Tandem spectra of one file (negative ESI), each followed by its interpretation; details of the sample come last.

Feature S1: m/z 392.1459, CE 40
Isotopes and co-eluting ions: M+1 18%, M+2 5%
392.146:0.42 C18H22N3O7- (precursor),278.123:0.04,277.119:1.00 C14H17N2O4-,233.129:0.07 C13H17N2O2-,218.796:0.03,218.771:0.14,211.072:0.24 C9H11N2O4-,180.065:0.10 C9H10NO3-,171.076:0.09 C7H11N2O3-,167.082:0.09 C8H11N2O2-,163.039:0.08 C9H7O3-,150.041:0.05,119.049:0.14 C8H7O-,113.071:0.40 C5H9N2O-
Likely formula C18H23N3O7 ([M-H]-, ion C18H22N3O7-). RT = 306 s.
Possible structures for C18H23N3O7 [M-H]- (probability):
- Asp-Pro-Tyr, NC(CC(=O)O)C(=O)N1CCCC1C(=O)NC(Cc1ccc(O)cc1)C(=O)O, p=0.44
- other, p=0.56

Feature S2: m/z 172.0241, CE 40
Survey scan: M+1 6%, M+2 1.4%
172.024:0.13 C6H6NO5- (precursor),132.989:0.02,130.086:0.03,128.034:0.02,111.080:0.02,110.023:0.41 C5H4NO2- loss of CH2O3,104.994:0.03,101.023:0.02,100.039:0.09 C4H6NO2- loss of C2O3,66.034:1.00 C4H4N-
Ion formula probably C6H6NO5-. RT = 306 s

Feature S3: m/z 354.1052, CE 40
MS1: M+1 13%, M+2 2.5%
354.105:0.77 C13H16N5O7- (precursor),310.115:0.12 C12H16N5O5- loss of CO2,282.084:0.05,222.063:0.04,204.053:0.03,179.076:0.02,178.073:1.00 C7H8N5O-,150.041:0.09 C5H4N5O-,149.033:0.14 C5H3N5O-•,135.066:0.13,133.014:0.09,106.027:0.07
Likely formula C13H17N5O7 ([M-H]-, ion C13H16N5O7-). RT = 305 s.
Possible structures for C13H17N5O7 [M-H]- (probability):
- CC(Nc1nc(O)c2ncn(C3OC(CO)C(O)C3O)c2n1)C(=O)O, p=0.17
- CC(C(=O)O)C12N=CN(C3OC(CO)C(O)C3O)C1=NC(=N)NC2=O, p=0.03
- other, p=0.80

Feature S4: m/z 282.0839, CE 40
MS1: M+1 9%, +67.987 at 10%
282.084:0.41 C10H12N5O5- (precursor),222.961:0.03,164.931:0.02,150.041:1.00 C5H4N5O- from *n1cnc2c(=O)nc(N)[nH]c21,133.014:0.23,126.030:0.03 C4H4N3O2-,108.019:0.06 C4H2N3O-,107.035:0.02,103.919:0.03
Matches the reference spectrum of Guanosine. Formula C10H13N5O5, ion [M-H]-, structure Nc1nc(=O)c2ncn(C3OC(CO)C(O)C3O)c2[nH]1. RT = 203 s

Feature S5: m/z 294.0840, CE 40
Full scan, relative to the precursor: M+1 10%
294.084:0.53 C11H12N5O5- (precursor),163.044:0.03,162.041:1.00 C6H4N5O-,133.014:0.19,108.019:0.03,106.027:0.05
Likely formula C11H13N5O5 ([M-H]-, ion C11H12N5O5-). RT = 298 s.
Possible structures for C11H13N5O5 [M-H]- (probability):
- C=Nc1nc2c(ncn2C2OC(CO)C(O)C2O)c(=O)[nH]1 (in silico), p=0.17
- other, p=0.83

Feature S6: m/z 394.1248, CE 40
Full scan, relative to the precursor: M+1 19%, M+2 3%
394.125:0.69 C17H20N3O8- (precursor),376.114:0.15 C17H18N3O7- loss of H2O,265.083:0.07,247.071:0.06 C12H11N2O4-,246.088:0.04,202.097:0.05 C11H12N3O-,175.086:0.03,146.045:0.68 C5H8NO4-,136.039:0.23 C7H6NO2-,135.056:0.03,134.046:0.04,128.034:1.00 C5H6NO3-,102.055:0.45 C4H8NO2-,92.049:0.03
Likely formula C17H21N3O8 ([M-H]-, ion C17H20N3O8-). Likely class: Carboxylic acids and derivatives. RT = 295 s.
Possible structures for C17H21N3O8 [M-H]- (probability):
- Nc1ccc(C(=O)NC(CCC(=O)O)C(=O)NC(CCC(=O)O)C(=O)O)cc1, p=0.08
- Nc1ccc(C(=O)NC(CCC(=O)NC(CCC(=O)O)C(=O)O)C(=O)O)cc1 (in silico), p=0.07
- other, p=0.85

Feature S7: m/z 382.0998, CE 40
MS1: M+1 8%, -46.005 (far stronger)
382.100:0.49 C14H16N5O8- (precursor),266.088:0.05 C10H12N5O4-,251.239:0.04,218.067:0.51,206.067:0.33 C8H8N5O2-,162.078:0.12 C7H8N5-,158.925:0.06,150.042:0.08 C5H4N5O-,134.046:1.00,115.002:0.11 C4H3O4-,107.035:0.04 C4H3N4-,85.921:0.05,78.958:0.48,71.013:0.09 C3H3O2-
The ion is C14H16N5O8-. RT = 307 s

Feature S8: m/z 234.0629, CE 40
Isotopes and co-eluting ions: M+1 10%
234.063:0.32 C9H8N5O3- (precursor),229.875:0.03,217.838:0.10,217.810:0.21,191.077:0.03,190.073:1.00 C8H8N5O- loss of CO2,162.041:0.66 C6H4N5O- loss of C3H4O2,151.001:0.04,119.035:0.10 C5H3N4-,101.923:0.06,99.008:0.04,85.929:0.03,69.044:0.05
Likely formula C9H9N5O3 ([M-H]-, ion C9H8N5O3-). Likely class: Pteridines and derivatives. RT = 312 s

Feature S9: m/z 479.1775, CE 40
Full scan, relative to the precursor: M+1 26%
479.178:0.67 C21H27N4O9- (precursor),375.122:0.06,287.140:0.04,277.119:1.00 C14H17N2O4-,233.129:0.09 C13H17N2O2-,201.051:0.11 C7H9N2O5-,180.065:0.07 C9H10NO3-,171.076:0.06 C7H11N2O3-,167.081:0.04 C8H11N2O2-,163.039:0.05 C9H7O3-,119.049:0.12 C8H7O-,113.071:0.32 C5H9N2O-,103.050:0.17 C3H7N2O2-,78.958:0.08
Likely formula C21H28N4O9 ([M-H]-, ion C21H27N4O9-). RT = 307 s.
Possible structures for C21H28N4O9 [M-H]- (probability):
- NC(CO)C(=O)NC(CC(=O)O)C(=O)N1CCCC1C(=O)NC(Cc1ccc(O)cc1)C(=O)O (in silico), p=0.17
- other, p=0.83

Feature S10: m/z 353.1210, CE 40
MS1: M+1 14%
353.121:1.00 C13H17N6O6- (precursor),221.079:0.74 C8H9N6O2-,204.052:0.19 C8H6N5O2-,183.981:0.02,179.075:0.04,178.072:0.72 C7H8N5O-,176.056:0.08 C7H6N5O-,149.033:0.04,138.029:0.03,136.050:0.14 C6H6N3O-,133.900:0.02,133.051:0.02,106.027:0.14,102.948:0.03
Likely formula C13H18N6O6 ([M-H]-, ion C13H17N6O6-). Likely class: Purine nucleosides. RT = 294 s

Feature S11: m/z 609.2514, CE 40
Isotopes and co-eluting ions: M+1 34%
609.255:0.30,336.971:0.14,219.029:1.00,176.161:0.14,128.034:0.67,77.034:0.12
No annotation. RT = 141 s

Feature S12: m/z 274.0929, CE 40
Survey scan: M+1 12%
274.093:1.00 C11H16NO7- (precursor),232.082:0.04 C9H14NO6- loss of C2H2O,202.071:0.05 C8H12NO5- loss of C3H4O2,154.050:0.02,142.050:0.02,112.039:0.04 C5H6NO2-,100.039:0.07 C4H6NO2-,89.023:0.70 C3H5O3-,87.007:0.02,82.029:0.01,71.013:0.05 C3H3O2-,59.013:0.02,58.029:0.05 C2H4NO-
The ion is C11H16NO7-. RT = 296 s

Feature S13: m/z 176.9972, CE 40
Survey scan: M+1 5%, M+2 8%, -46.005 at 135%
176.997:0.14 C4H2F5O2- (precursor),157.009:0.04,156.990:0.06 C4HF4O2- loss of HF,148.954:0.02,146.960:0.02,146.898:0.04,133.065:0.06,133.007:0.02,116.928:0.03,113.001:0.42 C3HF4- loss of CHFO2,109.008:0.02,103.919:0.03,92.995:1.00 C3F3- loss of CH2F2O2,62.988:0.04 CFO2-
The ion is C4H2F5O2-. RT = 313 s

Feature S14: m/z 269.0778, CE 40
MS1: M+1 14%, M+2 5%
269.078:0.16 C11H13N2O6- (precursor),225.087:0.11 C10H13N2O4- loss of CO2,201.017:0.03,164.996:0.03,122.060:1.00 C7H8NO-,88.039:0.08 C3H6NO2-,58.029:0.97 C2H4NO-
Ion formula probably C11H13N2O6-. RT = 310 s

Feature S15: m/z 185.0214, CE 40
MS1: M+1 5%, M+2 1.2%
185.021:0.56 C4H10O6P- (precursor),152.995:0.07 C3H6O5P- loss of CH4O,116.927:0.05,110.984:1.00 CH4O4P- loss of C3H6O2,78.958:0.67 O3P-
The ion is C4H10O6P-. RT = 84 s

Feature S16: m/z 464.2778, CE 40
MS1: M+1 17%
464.276:0.38 C22H43NO7P- (precursor),332.004:0.04,283.802:0.12,267.232:1.00 C17H31O2-,152.995:0.05 C3H6O5P-,78.958:0.10 O3P-,68.034:0.05,65.908:0.04
Likely formula C22H44NO7P ([M-H]-, ion C22H43NO7P-). Likely class: Glycerophospholipids. RT = 95 s

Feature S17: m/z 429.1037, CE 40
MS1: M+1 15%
383.889:0.25,239.733:0.15,220.241:0.45,220.213:0.43,214.047:0.71 C5H13NO6P-,174.788:0.14,162.838:0.17,140.011:0.18 C2H7NO4P-,89.878:0.14,78.958:1.00 O3P-
The ion is C10H27N2O12P2-. Likely class: Glycerophospholipids. Another ion of the same compound would help confirm this. RT = 79 s

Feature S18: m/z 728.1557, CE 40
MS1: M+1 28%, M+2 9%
728.153:0.37 C23H36N7O14P2S- (precursor),461.055:0.04,408.011:0.05,381.089:0.08,346.055:0.07,339.078:0.09,272.957:0.06,208.037:0.05,191.010:0.02,163.016:0.02,158.924:0.12,134.046:0.08,96.968:0.09 H2O4P-,78.958:1.00 O3P-
Likely formula C23H37N7O14P2S ([M-H]-, ion C23H36N7O14P2S-). Likely class: Fatty Acyls. RT = 310 s.
Possible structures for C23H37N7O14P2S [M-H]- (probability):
- 3'-dephospho-acetyl-coenzyme A, CC(=O)SCCNC(=O)CCNC(=O)C(O)C(C)(C)COP(=O)(O)OP(=O)(O)OCC1OC(n2cnc3c(N)ncnc32)C(O)C1O, p=0.43
- other, p=0.57

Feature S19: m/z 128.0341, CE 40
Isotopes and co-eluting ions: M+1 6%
128.034:1.00 C5H6NO3- (precursor),100.039:0.04 C4H6NO2- loss of CO,99.924:0.01,86.023:0.04 C3H4NO2- loss of C2H2O,85.028:0.02 C4H5O2- loss of HNCO,82.028:0.03 C4H4NO- loss of CH2O2,68.997:0.02 C3HO2- loss of C2H5NO,59.013:0.01 C2H3O2- loss of C3H3NO
The ion is C5H6NO3-. RT = 131 s

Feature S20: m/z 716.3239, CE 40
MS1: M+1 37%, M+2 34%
716.322:1.00 C41H48ClFN3O5- (precursor),698.316:0.12 C41H46ClFN3O4- loss of H2O,312.158:0.15,258.121:0.27 C8H21ClN3O4-,224.854:0.11,223.109:0.17,180.102:0.22,128.034:0.18 C5H6NO3-,127.050:0.19 C5H7N2O2-,113.034:0.10 C4H5N2O2-,98.023:0.09 C4H4NO2-,96.008:0.12 C4H2NO2-,95.024:0.13 C4H3N2O-,88.039:0.41 C3H6NO2-
Best formula C41H49ClFN3O5 as [M-H]-; not identified further. RT = 312 s

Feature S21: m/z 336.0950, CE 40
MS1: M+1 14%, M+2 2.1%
336.095:1.00 C13H14N5O6- (precursor),308.101:0.05,220.090:0.04,205.055:0.03,204.052:0.82 C8H6N5O2-,203.044:0.43 C10H7N2O3-,176.057:0.43 C7H6N5O-,175.049:0.02,174.041:0.06 C7H4N5O-,160.026:0.06,149.009:0.08,134.022:0.04,133.051:0.09 C6H5N4-,133.015:0.02
Likely formula C13H15N5O6 ([M-H]-, ion C13H14N5O6-). Likely class: Purine nucleosides. RT = 309 s

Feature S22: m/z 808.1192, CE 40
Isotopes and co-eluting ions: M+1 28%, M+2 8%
808.118:0.16 C23H37N7O17P3S- (precursor),705.117:0.03,461.057:0.10,426.022:0.09,408.013:0.13,381.087:0.06,272.957:0.08,208.036:0.03,158.924:0.30,157.971:0.03,134.046:0.20 C5H4N5-,96.968:0.05 H2O4P-,96.061:0.03,78.958:1.00 O3P-
Acetyl-CoA, CC(=O)SCCNC(=O)CCNC(=O)C(O)C(C)(C)COP(=O)(O)OP(=O)(O)OCC1OC(n2cnc3c(N)ncnc32)C(O)C1OP(=O)(O)O or a close isomer (C23H38N7O17P3S, [M-H]-). RT = 308 s.
Possible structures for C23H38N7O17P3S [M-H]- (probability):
- Acetyl-CoA, CC(=O)SCCNC(=O)CCNC(=O)C(O)C(C)(C)COP(=O)(O)OP(=O)(O)OCC1OC(n2cnc3c(N)ncnc32)C(O)C1OP(=O)(O)O, p=0.28
- CC(C)(COP(=O)(O)OP(=O)(O)OCC1OC(n2cnc3c(N)ncnc32)C(O)C1OP(=O)(O)O)C(O)C(=O)NCCC(=O)NCCSCC=O, p=0.04
- CC(=O)SCCNC(=O)CCNC(=O)C(O)C(C)(C)COP(=O)(O)OP(=O)(O)OCC1OC(n2cnc3c(N)ncnc32)C(OP(=O)(O)O)C1O, p=0.03
- other, p=0.65

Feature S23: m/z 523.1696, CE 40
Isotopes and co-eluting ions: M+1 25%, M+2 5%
523.168:0.50 C22H27N4O11- (precursor),505.158:0.11,394.125:0.05,275.088:0.09 C10H15N2O7-,257.078:0.07,247.072:0.04 C12H11N2O4-,239.067:0.04 C10H11N2O5-,195.077:0.03,146.045:0.25 C5H8NO4-,136.039:0.12 C7H6NO2-,128.034:1.00 C5H6NO3-,127.050:0.04,102.055:0.15 C4H8NO2-,82.029:0.03
Likely formula C22H28N4O11 ([M-H]-, ion C22H27N4O11-). RT = 296 s.
Possible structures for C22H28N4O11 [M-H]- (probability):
- Nc1ccc(C(=O)NC(CCC(=O)NC(CCC(=O)NC(CCC(=O)O)C(=O)O)C(=O)O)C(=O)O)cc1, p=0.49
- Nc1ccc(C(=O)NC(CCC(=O)O)C(=O)NC(CCC(=O)O)C(=O)NC(CCC(=O)O)C(=O)O)cc1, p=0.03
- other, p=0.48

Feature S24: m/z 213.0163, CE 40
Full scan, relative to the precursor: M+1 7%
213.016:0.07 C5H10O7P- (precursor),155.867:0.08,152.995:0.12 C3H6O5P- loss of C2H4O2,150.915:0.02,140.011:0.39,138.979:0.17 C2H4O5P- loss of C3H6O2,123.877:0.08,120.898:0.02,103.919:0.02,96.968:0.44 H2O4P-,78.958:1.00 O3P-,61.987:0.02
The ion is C5H10O7P-. RT = 84 s

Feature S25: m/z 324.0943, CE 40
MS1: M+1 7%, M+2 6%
324.094:0.66 C12H14N5O6- (precursor),282.084:0.45,192.052:0.14 C7H6N5O2-,150.041:1.00 C5H4N5O-,133.014:0.28,126.029:0.04,108.912:0.03,108.019:0.05 C4H2N3O-,107.035:0.10
Likely formula C12H15N5O6 ([M-H]-, ion C12H14N5O6-). Likely class: Purine nucleosides. RT = 307 s.
Possible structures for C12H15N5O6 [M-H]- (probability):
- CC(=O)NC1=NC(=O)C2N=CN(C3OC(CO)C(O)C3O)C2=N1, p=0.24
- CC(=O)OCC1OC(n2cnc3c(=O)[nH]c(N)nc32)C(O)C1O, p=0.04
- other, p=0.72

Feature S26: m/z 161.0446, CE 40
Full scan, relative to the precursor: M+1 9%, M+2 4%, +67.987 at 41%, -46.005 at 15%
143.034:0.02,140.996:0.03,132.980:0.08,120.989:0.05,118.965:0.03,104.985:0.02,89.023:1.00 C3H5O3- loss of C3H4O2,71.013:0.04 C3H3O2- loss of C3H6O3
The ion is C6H9O5-. RT = 312 s

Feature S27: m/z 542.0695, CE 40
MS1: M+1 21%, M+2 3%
542.069:0.37 C15H22N5O13P2- (precursor),408.010:0.04,346.056:0.50 C8H18N3O8P2-,327.652:0.02,274.972:0.03,272.956:0.03,221.057:0.10,200.936:0.02,195.004:0.02,176.934:0.05,158.924:0.14,134.046:0.11 C5H4N5-,96.968:0.21 H2O4P-,78.958:1.00 O3P-
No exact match. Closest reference: Adenosine 5'-diphosphoribose, Nc1ncnc2c1ncn2C1OC(COP(=O)(O)OP(=O)(O)OCC(O)C(O)C(O)C=O)C(O)C1O ([M-H]- 558.0644), shifted by -15.9949 (-O). Likely C15H23N5O13P2, observed as [M-H]-. Likely change: one oxygen fewer (a deoxy form). RT = 89 s

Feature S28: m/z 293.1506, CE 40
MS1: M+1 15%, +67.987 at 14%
293.151:1.00 C15H21N2O4- (precursor),249.161:0.10 C14H21N2O2- loss of CO2,221.783:0.04,187.108:0.02 C8H15N2O3-,180.066:0.11 C9H10NO3-,164.071:0.23 C9H10NO2-,163.039:0.05 C9H7O3-,162.041:0.05,147.044:0.06 C9H7O2-,129.102:0.47 C6H13N2O-,129.018:0.03 C5H5O4-,119.049:0.14 C8H7O-,85.028:0.03 C4H5O2-,72.008:0.03 C2H2NO2-
The ion is C15H21N2O4-. RT = 313 s

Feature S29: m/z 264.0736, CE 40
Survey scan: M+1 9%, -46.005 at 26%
264.074:0.61 C10H10N5O4- (precursor),236.013:0.05,234.063:0.07 C9H8N5O3- loss of CH2O,220.105:0.05,220.083:0.58 C9H10N5O2- loss of CO2,192.087:0.04,192.052:0.30 C7H6N5O2- loss of C3H4O2,190.073:1.00 C8H8N5O- loss of C2H2O3,162.041:0.28 C6H4N5O-,149.046:0.05 C6H5N4O-,120.019:0.04,119.036:0.04 C5H3N4-,105.882:0.03,69.045:0.04 C3H5N2-
The ion is C10H10N5O4-. RT = 309 s

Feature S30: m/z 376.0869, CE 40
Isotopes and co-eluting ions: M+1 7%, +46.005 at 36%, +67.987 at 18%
376.087:0.75 C13H15N5NaO7- (precursor),312.367:0.02,244.044:0.45,226.060:0.04,226.034:1.00,204.052:0.07,203.044:0.10 C10H7N2O3-,198.040:0.19,178.099:0.03,176.056:0.07,175.880:0.03,172.023:0.03
Likely formula C13H17N5O7 ([M+Na-2H]-, ion C13H15N5NaO7-). Another ion of the same compound would help confirm this. RT = 306 s

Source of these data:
Source: Edwardsiella tarda
Instrument: Agilent 6470A
Strain: ATCC 15947
Time: 5 h
Treatment: control (no arginine)
Medium: M9 minimal medium
Material: Bacterial cells
Sample metadata: sample source: Wild-type
Study: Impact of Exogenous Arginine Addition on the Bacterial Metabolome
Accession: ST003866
